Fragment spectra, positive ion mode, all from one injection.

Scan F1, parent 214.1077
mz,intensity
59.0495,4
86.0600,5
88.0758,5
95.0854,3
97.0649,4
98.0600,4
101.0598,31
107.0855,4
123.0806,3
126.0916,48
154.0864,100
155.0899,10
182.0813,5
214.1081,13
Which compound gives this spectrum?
Ion C10H16NO4+, likely [M+H]+ of C10H15NO4; structure open. Retention 189 s.
Peak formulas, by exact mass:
86.0600 C4H8NO+
88.0758 C4H10NO+
97.0649 C6H9O+
98.0600 C5H8NO+
101.0598 C5H9O2+
126.0916 C7H12NO+ (loss of C3H4O3)
154.0864 C8H12NO2+ (loss of C2H4O2)
182.0813 C9H12NO3+ (loss of CH4O)
214.1081 precursor

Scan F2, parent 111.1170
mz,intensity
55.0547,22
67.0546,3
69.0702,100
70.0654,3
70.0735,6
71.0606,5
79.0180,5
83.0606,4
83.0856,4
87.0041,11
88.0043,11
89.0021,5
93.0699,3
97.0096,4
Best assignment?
Composition C8H15+; not identified further. Retention 195 s.
Peak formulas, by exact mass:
55.0547 C4H7+ (loss of C4H8)
69.0702 C5H9+ (loss of C3H6)

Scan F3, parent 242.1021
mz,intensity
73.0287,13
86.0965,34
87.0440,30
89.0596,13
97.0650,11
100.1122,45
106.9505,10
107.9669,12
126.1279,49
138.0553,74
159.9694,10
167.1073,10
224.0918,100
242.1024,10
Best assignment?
Composition C11H16NO5+; not identified further. Retention 202 s.
Peak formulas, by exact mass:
73.0287 C3H5O2+
86.0965 C5H12N+
87.0440 C4H7O2+
89.0596 C4H9O2+
97.0650 C6H9O+
126.1279 C8H16N+
138.0553 C7H8NO2+
167.1073 C10H15O2+ (loss of CHNO3)
224.0918 C11H14NO4+ (loss of H2O)
242.1024 precursor

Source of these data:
Mass spectrometer: Q Exactive
Study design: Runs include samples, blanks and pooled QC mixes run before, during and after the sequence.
Method: start of sequence
Run type: pooled QC
Study: Laboratory UC Berkeley Metabolomics
MassIVE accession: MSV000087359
